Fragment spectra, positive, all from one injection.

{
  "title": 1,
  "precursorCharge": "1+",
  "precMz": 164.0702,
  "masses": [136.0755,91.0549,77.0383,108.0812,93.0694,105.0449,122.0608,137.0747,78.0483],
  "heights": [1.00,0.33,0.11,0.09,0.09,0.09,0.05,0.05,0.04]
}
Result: Ion formula C9H10NO2+; adduct and structure open. RT = 3.3 min.
Fragment ions: 77.0383: C6H5+ loss of C3H5NO2 | 91.0549: C7H7+ loss of C2H3NO2 | 93.0694: C7H9+ loss of C2HNO2 | 108.0812: C7H10N+ loss of C2O2 | 136.0755: C8H10NO+ loss of CO

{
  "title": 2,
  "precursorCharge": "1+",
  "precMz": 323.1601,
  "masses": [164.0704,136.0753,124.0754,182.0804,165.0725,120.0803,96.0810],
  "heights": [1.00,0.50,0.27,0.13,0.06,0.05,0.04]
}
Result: Ion formula C16H23N2O5+; adduct and structure open. RT = 3.4 min.
Fragment ions: 96.0810: C6H10N+ | 120.0803: C8H10N+ | 124.0754: C7H10NO+ | 136.0753: C8H10NO+ | 164.0704: C9H10NO2+ | 182.0804: C9H12NO3+

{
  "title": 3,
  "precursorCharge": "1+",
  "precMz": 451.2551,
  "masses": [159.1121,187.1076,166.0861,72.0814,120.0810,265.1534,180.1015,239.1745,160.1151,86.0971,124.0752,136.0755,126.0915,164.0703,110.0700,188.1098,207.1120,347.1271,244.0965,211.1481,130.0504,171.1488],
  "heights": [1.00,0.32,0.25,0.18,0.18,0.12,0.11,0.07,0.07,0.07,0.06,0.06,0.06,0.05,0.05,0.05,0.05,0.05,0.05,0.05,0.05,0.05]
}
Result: Ion C22H35N4O6+, likely [M+H]+ of C22H34N4O6; structure open. RT = 3.5 min.
Fragment ions: 72.0814: C4H10N+ | 86.0971: C5H12N+ | 120.0810: C8H10N+ | 124.0752: C7H10NO+ | 126.0915: C7H12NO+ | 130.0504: C5H8NO3+ | 136.0755: C8H10NO+ | 159.1121: C7H15N2O2+ | 164.0703: C9H10NO2+ | 166.0861: C9H12NO2+ | 171.1488: C9H19N2O+ | 180.1015: C10H14NO2+ | 187.1076: C8H15N2O3+ | 207.1120: C11H15N2O2+ | 211.1481: C16H19+ | 239.1745: C13H23N2O2+ | 244.0965: C14H14NO3+ | 265.1534: C14H21N2O3+
Candidates for C22H34N4O6 [M+H]+, with the chance of each: 0.22 CC(C)C(NC(=O)C(N)CO)C(=O)NC(C(=O)NC(Cc1ccccc1)C(=O)O)C(C)C (in silico) | 0.78 none of these

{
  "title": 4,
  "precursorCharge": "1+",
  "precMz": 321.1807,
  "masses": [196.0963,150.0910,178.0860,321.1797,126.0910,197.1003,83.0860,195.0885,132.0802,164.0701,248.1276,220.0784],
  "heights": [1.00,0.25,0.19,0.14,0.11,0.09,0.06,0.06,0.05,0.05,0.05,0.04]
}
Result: Tentative composition C17H25N2O4+. RT = 3.6 min.
Fragment ions: 83.0860: C6H11+ | 126.0910: C7H12NO+ | 132.0802: C9H10N+ | 150.0910: C9H12NO+ | 164.0701: C9H10NO2+ | 178.0860: C10H12NO2+ | 196.0963: C10H14NO3+ | 248.1276: C14H18NO3+ loss of C3H7NO | 321.1797: C17H25N2O4+ (precursor)

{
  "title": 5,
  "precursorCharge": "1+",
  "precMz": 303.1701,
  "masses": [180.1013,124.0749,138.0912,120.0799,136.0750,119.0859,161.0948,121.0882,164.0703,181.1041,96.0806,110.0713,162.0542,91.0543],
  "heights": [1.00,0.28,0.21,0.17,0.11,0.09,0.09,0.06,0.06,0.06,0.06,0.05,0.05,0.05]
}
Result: Ion formula C17H23N2O3+; adduct and structure open. RT = 3.6 min.
Fragment ions: 91.0543: C7H7+ | 96.0806: C6H10N+ | 119.0859: C9H11+ | 120.0799: C8H10N+ | 124.0749: C7H10NO+ | 136.0750: C8H10NO+ | 138.0912: C8H12NO+ | 161.0948: C11H13O+ | 162.0542: C9H8NO2+ | 164.0703: C9H10NO2+ | 180.1013: C10H14NO2+

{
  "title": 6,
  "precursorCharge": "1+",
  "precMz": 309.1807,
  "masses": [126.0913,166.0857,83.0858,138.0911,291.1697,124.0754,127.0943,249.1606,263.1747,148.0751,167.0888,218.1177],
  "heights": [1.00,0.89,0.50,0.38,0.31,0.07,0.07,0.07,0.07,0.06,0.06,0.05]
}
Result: C16H25N2O4+ fits the precursor and fragments; [M+H]+ of C16H24N2O4. Structure not assigned. RT = 3.7 min.
Fragment ions: 83.0858: C6H11+ | 124.0754: C7H10NO+ | 126.0913: C7H12NO+ | 138.0911: C8H12NO+ | 148.0751: C9H10NO+ | 166.0857: C9H12NO2+ | 218.1177: C13H16NO2+ loss of C3H9NO2 | 263.1747: C15H23N2O2+ loss of CH2O2 | 291.1697: C16H23N2O3+ loss of H2O

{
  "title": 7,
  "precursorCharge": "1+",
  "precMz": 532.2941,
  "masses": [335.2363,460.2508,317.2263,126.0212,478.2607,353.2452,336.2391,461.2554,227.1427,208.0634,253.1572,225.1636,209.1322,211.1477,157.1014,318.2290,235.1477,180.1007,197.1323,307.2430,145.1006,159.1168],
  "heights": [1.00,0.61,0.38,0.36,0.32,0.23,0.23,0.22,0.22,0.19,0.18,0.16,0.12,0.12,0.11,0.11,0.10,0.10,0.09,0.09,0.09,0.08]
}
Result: Ion C26H46NO8S+, likely [M+H]+ of C26H45NO8S; structure open. Likely class: Steroids and steroid derivatives. RT = 3.8 min.
Fragment ions: 126.0212: C2H8NO3S+ | 145.1006: C11H13+ | 157.1014: C12H13+ | 159.1168: C12H15+ | 180.1007: C10H14NO2+ | 197.1323: C15H17+ | 208.0634: C7H14NO4S+ | 209.1322: C16H17+ | 211.1477: C16H19+ | 225.1636: C17H21+ | 227.1427: C16H19O+ | 235.1477: C18H19+ | 253.1572: C18H21O+ | 317.2263: C24H29+ | 335.2363: C24H31O+ | 460.2508: C26H38NO4S+ loss of H8O4 | 478.2607: C26H40NO5S+ loss of 3 H2O
Candidates for C26H45NO8S [M+H]+, with the chance of each: 0.04 CC(CCC(=O)NCCS(=O)(=O)O)C1CCC2(O)C3C(O)CC4CC(O)CC(O)C4(C)C3CCC12C | 0.03 CC(CCC(=O)NCCS(=O)(=O)O)C1CCC2C3C(O)C(O)C4CC(O)CCC4(C)C3CC(O)C12C (in silico) | 0.03 CC(CCC(=O)NCCS(=O)(=O)O)C1CCC2C3C(O)CC4CC(O)CC(O)C4(C)C3CC(O)C12C (in silico) | 0.90 none of these

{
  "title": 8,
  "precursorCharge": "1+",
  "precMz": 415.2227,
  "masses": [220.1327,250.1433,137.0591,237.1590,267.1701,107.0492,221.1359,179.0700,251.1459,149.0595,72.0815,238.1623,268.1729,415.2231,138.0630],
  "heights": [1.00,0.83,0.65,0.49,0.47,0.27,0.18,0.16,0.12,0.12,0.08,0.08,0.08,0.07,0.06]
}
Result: Ion C23H31N2O5+, likely [M+H]+ of C23H30N2O5; structure open. Likely class: Phenols. RT = 3.8 min.
Fragment ions: 72.0815: C4H10N+ | 107.0492: C7H7O+ | 137.0591: C8H9O2+ | 149.0595: C9H9O2+ | 179.0700: C10H11O3+ | 220.1327: C13H18NO2+ | 237.1590: C13H21N2O2+ | 250.1433: C14H20NO3+ | 267.1701: C14H23N2O3+ | 415.2231: C23H31N2O5+ (precursor)
Candidates for C23H30N2O5 [M+H]+, with the chance of each: 0.20 COc1cc(CCC(=O)NCCCCNC(=O)CCc2ccc(O)cc2)ccc1O (in silico) | 0.80 none of these

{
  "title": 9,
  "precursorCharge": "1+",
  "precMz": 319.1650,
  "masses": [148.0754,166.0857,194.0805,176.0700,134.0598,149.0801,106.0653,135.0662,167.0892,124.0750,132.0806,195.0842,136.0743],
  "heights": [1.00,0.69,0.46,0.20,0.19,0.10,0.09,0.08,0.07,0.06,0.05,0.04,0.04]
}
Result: Ion C17H23N2O4+, likely [M+H]+ of C17H22N2O4; structure open. RT = 4.0 min.
Fragment ions: 106.0653: C7H8N+ | 124.0750: C7H10NO+ | 132.0806: C9H10N+ | 134.0598: C8H8NO+ | 148.0754: C9H10NO+ | 166.0857: C9H12NO2+ | 176.0700: C10H10NO2+ | 194.0805: C10H12NO3+

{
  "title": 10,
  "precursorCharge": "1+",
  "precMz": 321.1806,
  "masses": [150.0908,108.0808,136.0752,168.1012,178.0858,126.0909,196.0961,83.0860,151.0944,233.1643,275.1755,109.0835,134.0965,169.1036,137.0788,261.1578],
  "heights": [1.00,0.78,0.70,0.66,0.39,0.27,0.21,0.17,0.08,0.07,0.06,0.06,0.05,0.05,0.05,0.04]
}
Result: Ion C17H25N2O4+, likely [M+H]+ of C17H24N2O4; structure open. RT = 4.1 min.
Fragment ions: 83.0860: C6H11+ | 108.0808: C7H10N+ | 126.0909: C7H12NO+ | 134.0965: C9H12N+ | 136.0752: C8H10NO+ | 150.0908: C9H12NO+ | 168.1012: C9H14NO2+ | 178.0858: C10H12NO2+ | 196.0961: C10H14NO3+ | 233.1643: C14H21N2O+ loss of C3H4O3 | 275.1755: C16H23N2O2+ loss of CH2O2

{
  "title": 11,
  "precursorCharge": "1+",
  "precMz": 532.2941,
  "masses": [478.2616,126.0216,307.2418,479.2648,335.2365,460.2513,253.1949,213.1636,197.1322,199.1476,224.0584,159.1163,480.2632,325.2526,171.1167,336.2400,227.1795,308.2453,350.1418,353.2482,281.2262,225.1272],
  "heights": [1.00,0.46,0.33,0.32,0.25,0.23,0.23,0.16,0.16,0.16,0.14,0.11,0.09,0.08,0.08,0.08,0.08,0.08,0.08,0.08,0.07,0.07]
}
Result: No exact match. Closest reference: a known compound, CC(CCC(O)C(C)C(=O)NCCS(=O)(=O)O)C1CCC2C3C(O)CC4CC(O)CCC4(C)C3CC(O)C12C ([M+H]+ 574.3408), shifted by -42.0470 (-C3H6). (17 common, 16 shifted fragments) So [M+H]+ of C26H45NO8S. The formula is firmer than the structure. RT = 4.2 min.
Fragment ions: 126.0216: C2H8NO3S+ | 159.1163: C12H15+ | 171.1167: C13H15+ | 197.1322: C15H17+ | 199.1476: C15H19+ | 213.1636: C16H21+ | 225.1272: C16H17O+ | 227.1795: C17H23+ | 253.1949: C19H25+ | 281.2262: C21H29+ | 307.2418: C23H31+ | 335.2365: C24H31O+ | 460.2513: C26H38NO4S+ loss of H8O4 | 478.2616: C26H40NO5S+ loss of 3 H2O

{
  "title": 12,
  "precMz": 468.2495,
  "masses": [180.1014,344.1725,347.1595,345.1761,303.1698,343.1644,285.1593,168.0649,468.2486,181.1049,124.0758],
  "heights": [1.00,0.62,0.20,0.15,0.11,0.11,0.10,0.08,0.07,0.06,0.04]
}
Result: No confident match or formula. RT = 4.3 min

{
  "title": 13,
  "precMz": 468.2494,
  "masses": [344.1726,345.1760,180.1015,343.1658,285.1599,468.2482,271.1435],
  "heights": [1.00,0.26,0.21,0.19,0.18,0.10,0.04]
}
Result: No confident match or formula. RT = 4.3 min

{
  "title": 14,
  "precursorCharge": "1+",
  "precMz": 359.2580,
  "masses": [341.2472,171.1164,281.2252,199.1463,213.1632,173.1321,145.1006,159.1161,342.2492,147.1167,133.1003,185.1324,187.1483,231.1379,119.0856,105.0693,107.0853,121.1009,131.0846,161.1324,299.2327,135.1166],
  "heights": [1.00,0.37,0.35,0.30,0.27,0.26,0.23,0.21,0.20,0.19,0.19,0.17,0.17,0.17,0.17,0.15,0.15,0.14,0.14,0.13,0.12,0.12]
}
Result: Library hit: CC(CC(=O)O)C1CCC2C3C(O)CC4CC(O)CCC4(C)C3CC(O)C12C; C23H38O5; [M+H-2H2O]+. RT = 4.3 min.
Fragment ions: 105.0693: C8H9+ | 107.0853: C8H11+ | 119.0856: C9H11+ | 121.1009: C9H13+ | 131.0846: C10H11+ | 133.1003: C10H13+ | 135.1166: C10H15+ | 145.1006: C11H13+ | 147.1167: C11H15+ | 159.1161: C12H15+ | 161.1324: C12H17+ | 171.1164: C13H15+ | 173.1321: C13H17+ | 185.1324: C14H17+ | 187.1483: C14H19+ | 213.1632: C16H21+ | 231.1379: C15H19O2+ | 281.2252: C21H29+ loss of C2H6O3 | 341.2472: C23H33O2+ loss of H2O

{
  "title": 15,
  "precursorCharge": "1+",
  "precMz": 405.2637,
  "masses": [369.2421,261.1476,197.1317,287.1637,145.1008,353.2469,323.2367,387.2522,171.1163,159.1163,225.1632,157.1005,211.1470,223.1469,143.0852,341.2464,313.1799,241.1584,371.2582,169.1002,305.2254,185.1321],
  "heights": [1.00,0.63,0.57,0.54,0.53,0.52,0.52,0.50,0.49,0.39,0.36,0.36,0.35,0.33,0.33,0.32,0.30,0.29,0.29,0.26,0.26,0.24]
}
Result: Ion formula C24H37O5+; adduct and structure open. Likely class: Steroids and steroid derivatives. RT = 4.4 min.
Fragment ions: 143.0852: C11H11+ | 145.1008: C11H13+ | 157.1005: C12H13+ | 159.1163: C12H15+ | 169.1002: C13H13+ | 171.1163: C13H15+ | 185.1321: C14H17+ | 197.1317: C15H17+ | 211.1470: C16H19+ | 225.1632: C17H21+ | 241.1584: C17H21O+ | 261.1476: C16H21O3+ | 287.1637: C18H23O3+ | 305.2254: C23H29+ | 323.2367: C23H31O+ loss of CH6O4 | 341.2464: C23H33O2+ loss of CH2O2 + H2O | 369.2421: C24H33O3+ loss of 2 H2O | 387.2522: C24H35O4+ loss of H2O
Candidates, with the chance of each: 0.10 CC(CCC(=O)O)C1CCC2C3C(=CC(=O)C12C)C1(C)CCC(O)CC1CC3O as [M+H]+ | 0.10 CC(CC(O)C(=O)O)C1CCC2C3C(=O)CC4CC(O)CCC4(C)C3CC(O)C12C as [M+H-H2O]+ (in silico) | 0.80 none of these

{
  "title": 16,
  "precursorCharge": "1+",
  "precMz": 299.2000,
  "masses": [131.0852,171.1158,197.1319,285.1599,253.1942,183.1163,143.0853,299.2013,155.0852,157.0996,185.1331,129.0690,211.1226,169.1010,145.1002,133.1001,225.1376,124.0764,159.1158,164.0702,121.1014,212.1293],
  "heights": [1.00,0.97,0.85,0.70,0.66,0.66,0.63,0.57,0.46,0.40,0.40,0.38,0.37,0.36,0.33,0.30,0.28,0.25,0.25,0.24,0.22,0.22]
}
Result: Ion formula C20H27O2+; adduct and structure open. RT = 4.4 min.
Fragment ions: 121.1014: C9H13+ | 129.0690: C10H9+ | 131.0852: C10H11+ | 133.1001: C10H13+ | 143.0853: C11H11+ | 145.1002: C11H13+ | 155.0852: C12H11+ | 159.1158: C12H15+ | 169.1010: C13H13+ | 171.1158: C13H15+ | 183.1163: C14H15+ | 197.1319: C15H17+ | 253.1942: C19H25+ loss of CH2O2 | 299.2013: C20H27O2+ (precursor)

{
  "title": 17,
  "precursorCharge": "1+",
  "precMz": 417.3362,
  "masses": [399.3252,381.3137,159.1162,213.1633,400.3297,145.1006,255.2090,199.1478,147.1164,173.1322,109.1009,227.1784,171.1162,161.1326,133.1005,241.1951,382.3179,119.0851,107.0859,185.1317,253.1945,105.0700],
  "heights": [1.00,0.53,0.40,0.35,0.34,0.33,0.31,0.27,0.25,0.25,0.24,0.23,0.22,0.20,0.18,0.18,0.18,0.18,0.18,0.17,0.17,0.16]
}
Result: Ion C27H45O3+, likely [M+H-2H2O]+ of C27H48O5; structure open. RT = 4.8 min.
Fragment ions: 105.0700: C8H9+ | 107.0859: C8H11+ | 109.1009: C8H13+ | 119.0851: C9H11+ | 133.1005: C10H13+ | 145.1006: C11H13+ | 147.1164: C11H15+ | 159.1162: C12H15+ | 161.1326: C12H17+ | 171.1162: C13H15+ | 173.1322: C13H17+ | 185.1317: C14H17+ | 199.1478: C15H19+ | 213.1633: C16H21+ | 227.1784: C17H23+ | 241.1951: C18H25+ | 381.3137: C27H41O+ loss of 2 H2O | 399.3252: C27H43O2+ loss of H2O
Candidates for C27H48O5 [M+H-2H2O]+, with the chance of each: 0.06 CC(CO)CC(O)CC(C)C1CCC2C3C(O)CC4CC(O)CCC4(C)C3CC(O)C12C | 0.05 Latimerol, CC(CCCC(CO)CO)C1CCC2C3C(O)CC4CC(O)CCC4(C)C3CC(O)C12C | 0.04 5beta-Bufol, CC(CCCC(C)(O)CO)C1CCC2C3C(O)CC4CC(O)CCC4(C)C3CC(O)C12C | 0.85 none of these

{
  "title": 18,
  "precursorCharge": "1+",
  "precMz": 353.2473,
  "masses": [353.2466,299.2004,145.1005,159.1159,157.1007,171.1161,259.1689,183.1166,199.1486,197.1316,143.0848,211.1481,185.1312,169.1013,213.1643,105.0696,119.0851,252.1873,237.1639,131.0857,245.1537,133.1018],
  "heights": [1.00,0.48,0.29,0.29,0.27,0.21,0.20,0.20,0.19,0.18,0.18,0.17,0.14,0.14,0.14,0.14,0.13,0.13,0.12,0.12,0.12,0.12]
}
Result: Tentative composition C24H33O2+. RT = 4.8 min.
Fragment ions: 105.0696: C8H9+ | 119.0851: C9H11+ | 131.0857: C10H11+ | 133.1018: C10H13+ | 143.0848: C11H11+ | 145.1005: C11H13+ | 157.1007: C12H13+ | 159.1159: C12H15+ | 169.1013: C13H13+ | 171.1161: C13H15+ | 183.1166: C14H15+ | 185.1312: C14H17+ | 197.1316: C15H17+ | 199.1486: C15H19+ | 211.1481: C16H19+ | 237.1639: C18H21+ | 245.1537: C16H21O2+ | 252.1873: C19H24+• | 259.1689: C17H23O2+ loss of C7H10 | 299.2004: C20H27O2+ loss of C4H6 | 353.2466: C24H33O2+ (precursor)

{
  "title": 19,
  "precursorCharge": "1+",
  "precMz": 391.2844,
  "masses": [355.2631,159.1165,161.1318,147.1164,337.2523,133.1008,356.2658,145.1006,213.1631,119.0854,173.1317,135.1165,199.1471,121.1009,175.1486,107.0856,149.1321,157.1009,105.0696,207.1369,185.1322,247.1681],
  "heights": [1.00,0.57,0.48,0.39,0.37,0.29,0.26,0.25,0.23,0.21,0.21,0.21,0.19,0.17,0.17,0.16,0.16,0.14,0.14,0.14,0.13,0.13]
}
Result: Ion C24H39O4+, likely [M+H]+ of C24H38O4; structure open. RT = 4.9 min.
Fragment ions: 105.0696: C8H9+ | 107.0856: C8H11+ | 119.0854: C9H11+ | 121.1009: C9H13+ | 133.1008: C10H13+ | 135.1165: C10H15+ | 145.1006: C11H13+ | 147.1164: C11H15+ | 149.1321: C11H17+ | 157.1009: C12H13+ | 159.1165: C12H15+ | 161.1318: C12H17+ | 173.1317: C13H17+ | 175.1486: C13H19+ | 185.1322: C14H17+ | 199.1471: C15H19+ | 207.1369: C13H19O2+ | 213.1631: C16H21+ | 247.1681: C16H23O2+ | 337.2523: C24H33O+ loss of 3 H2O | 355.2631: C24H35O2+ loss of 2 H2O
Candidates, with the chance of each: 0.16 CC(CCC(=O)O)C1CCC2C3CC(=O)C4CC(O)CCC4(C)C3CCC12C as [M+H]+ | 0.06 3beta,7beta-Dihydroxychol-5-en-24-oic Acid, CC(CCC(=O)O)C1CCC2C3C(O)C=C4CC(O)CCC4(C)C3CCC12C as [M+H]+ | 0.04 Muricholic acid, CC(CCC(=O)O)C1CCC2C3C(O)C(O)C4CC(O)CCC4(C)C3CCC12C as [M+H-H2O]+ | 0.04 12alpha-hydroxy-3-oxo-5beta-cholan-24-oate, CC(CCC(=O)O)C1CCC2C3CCC4CC(=O)CCC4(C)C3CC(O)C12C as [M+H]+ | 0.70 none of these

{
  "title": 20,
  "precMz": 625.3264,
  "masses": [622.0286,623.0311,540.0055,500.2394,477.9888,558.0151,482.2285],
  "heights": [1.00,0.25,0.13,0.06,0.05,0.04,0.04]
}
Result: Unassigned. RT = 4.9 min

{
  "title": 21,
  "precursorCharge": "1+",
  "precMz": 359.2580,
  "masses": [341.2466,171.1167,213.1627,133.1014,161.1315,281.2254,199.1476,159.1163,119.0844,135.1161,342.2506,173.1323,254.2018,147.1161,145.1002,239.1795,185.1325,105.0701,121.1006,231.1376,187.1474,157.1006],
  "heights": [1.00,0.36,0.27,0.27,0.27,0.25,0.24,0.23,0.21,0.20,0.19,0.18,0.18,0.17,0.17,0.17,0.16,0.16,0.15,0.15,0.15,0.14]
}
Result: Ion formula C23H35O3+; adduct and structure open. RT = 5.0 min.
Fragment ions: 105.0701: C8H9+ | 119.0844: C9H11+ | 121.1006: C9H13+ | 133.1014: C10H13+ | 135.1161: C10H15+ | 145.1002: C11H13+ | 147.1161: C11H15+ | 157.1006: C12H13+ | 159.1163: C12H15+ | 161.1315: C12H17+ | 171.1167: C13H15+ | 173.1323: C13H17+ | 185.1325: C14H17+ | 187.1474: C14H19+ | 199.1476: C15H19+ | 213.1627: C16H21+ | 231.1376: C15H19O2+ | 239.1795: C18H23+ | 254.2018: C19H26+• | 281.2254: C21H29+ loss of C2H6O3 | 341.2466: C23H33O2+ loss of H2O

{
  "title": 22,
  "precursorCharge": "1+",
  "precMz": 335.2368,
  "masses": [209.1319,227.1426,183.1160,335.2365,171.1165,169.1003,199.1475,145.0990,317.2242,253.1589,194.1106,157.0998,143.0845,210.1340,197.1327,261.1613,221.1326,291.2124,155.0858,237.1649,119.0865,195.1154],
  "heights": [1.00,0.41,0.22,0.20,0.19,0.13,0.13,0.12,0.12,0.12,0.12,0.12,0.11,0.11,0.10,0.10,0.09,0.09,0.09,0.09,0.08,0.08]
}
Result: Ion formula C24H31O+; adduct and structure open. Possibly formed in the source. RT = 5.0 min.
Fragment ions: 143.0845: C11H11+ | 155.0858: C12H11+ | 157.0998: C12H13+ | 169.1003: C13H13+ | 171.1165: C13H15+ | 183.1160: C14H15+ | 195.1154: C15H15+ | 197.1327: C15H17+ | 199.1475: C15H19+ | 209.1319: C16H17+ | 221.1326: C17H17+ | 227.1426: C16H19O+ | 253.1589: C18H21O+ loss of C6H10 | 335.2365: C24H31O+ (precursor)

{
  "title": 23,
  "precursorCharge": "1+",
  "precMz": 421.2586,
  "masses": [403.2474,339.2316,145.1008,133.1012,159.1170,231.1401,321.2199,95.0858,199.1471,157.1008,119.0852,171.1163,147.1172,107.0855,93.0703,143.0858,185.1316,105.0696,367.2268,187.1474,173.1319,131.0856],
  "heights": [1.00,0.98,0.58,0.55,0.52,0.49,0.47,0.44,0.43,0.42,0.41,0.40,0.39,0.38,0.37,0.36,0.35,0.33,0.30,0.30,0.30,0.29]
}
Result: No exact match. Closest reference: Digitoxigenin, CC12CCC(O)CC1CCC1C2CCC2(C)C(C3=CC(=O)OC3)CCC12O ([M+H]+ 375.2530), shifted by +46.0055 (+CH2O2). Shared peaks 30, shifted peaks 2. Formula C24H36O6, [M+H]+. The formula is firmer than the structure. RT = 5.0 min.
Fragment ions: 93.0703: C7H9+ | 95.0858: C7H11+ | 105.0696: C8H9+ | 107.0855: C8H11+ | 119.0852: C9H11+ | 131.0856: C10H11+ | 133.1012: C10H13+ | 143.0858: C11H11+ | 145.1008: C11H13+ | 147.1172: C11H15+ | 157.1008: C12H13+ | 159.1170: C12H15+ | 171.1163: C13H15+ | 173.1319: C13H17+ | 185.1316: C14H17+ | 187.1474: C14H19+ | 199.1471: C15H19+ | 321.2199: C23H29O+ | 339.2316: C23H31O2+ loss of CH6O4 | 367.2268: C24H31O3+ loss of 3 H2O | 403.2474: C24H35O5+ loss of H2O

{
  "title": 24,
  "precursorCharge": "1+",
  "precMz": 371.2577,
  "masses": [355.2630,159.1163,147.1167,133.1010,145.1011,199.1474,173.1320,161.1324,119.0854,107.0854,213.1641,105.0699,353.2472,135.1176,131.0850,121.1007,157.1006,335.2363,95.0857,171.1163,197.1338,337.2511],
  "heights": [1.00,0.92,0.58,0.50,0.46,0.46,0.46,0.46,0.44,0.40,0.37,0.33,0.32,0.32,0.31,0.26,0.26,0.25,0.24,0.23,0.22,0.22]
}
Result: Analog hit: 1beta,3alpha,7alpha-Trihydroxy-5beta-cholan-24-oic Acid | CC(CCC(=O)O)C1CCC2C3C(O)CC4CC(O)CC(O)C4(C)C3CCC12C | [M+H-2H2O]+ | delta -2.0157 | -H2. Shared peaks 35, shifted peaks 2. Ion formula C24H35O3+. The formula is firmer than the structure. RT = 5.0 min.
Fragment ions: 95.0857: C7H11+ | 105.0699: C8H9+ | 107.0854: C8H11+ | 119.0854: C9H11+ | 121.1007: C9H13+ | 131.0850: C10H11+ | 133.1010: C10H13+ | 145.1011: C11H13+ | 147.1167: C11H15+ | 157.1006: C12H13+ | 159.1163: C12H15+ | 161.1324: C12H17+ | 171.1163: C13H15+ | 173.1320: C13H17+ | 199.1474: C15H19+ | 213.1641: C16H21+ | 335.2363: C24H31O+ loss of 2 H2O | 353.2472: C24H33O2+ loss of H2O

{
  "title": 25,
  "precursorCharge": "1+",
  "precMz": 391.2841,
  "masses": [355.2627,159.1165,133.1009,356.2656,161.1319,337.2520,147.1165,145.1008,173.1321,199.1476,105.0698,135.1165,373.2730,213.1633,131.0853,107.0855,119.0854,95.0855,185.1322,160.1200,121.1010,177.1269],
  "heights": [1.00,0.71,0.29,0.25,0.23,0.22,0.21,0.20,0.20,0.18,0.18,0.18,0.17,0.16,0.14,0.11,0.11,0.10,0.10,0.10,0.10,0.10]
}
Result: Ion formula C24H39O4+; adduct and structure open. Likely class: Steroids and steroid derivatives. RT = 5.1 min.
Fragment ions: 95.0855: C7H11+ | 105.0698: C8H9+ | 107.0855: C8H11+ | 119.0854: C9H11+ | 121.1010: C9H13+ | 131.0853: C10H11+ | 133.1009: C10H13+ | 135.1165: C10H15+ | 145.1008: C11H13+ | 147.1165: C11H15+ | 159.1165: C12H15+ | 161.1319: C12H17+ | 173.1321: C13H17+ | 177.1269: C12H17O+ | 185.1322: C14H17+ | 199.1476: C15H19+ | 213.1633: C16H21+ | 337.2520: C24H33O+ loss of 3 H2O | 355.2627: C24H35O2+ loss of 2 H2O | 373.2730: C24H37O3+ loss of H2O

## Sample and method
Organism: Mus musculus
MS platform: maXis
Preparation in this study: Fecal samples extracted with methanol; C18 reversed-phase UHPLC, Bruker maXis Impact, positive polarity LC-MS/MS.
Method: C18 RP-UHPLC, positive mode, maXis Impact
Material: feces
Extract: methanol
Title: SEED Mouse Fecal
Repository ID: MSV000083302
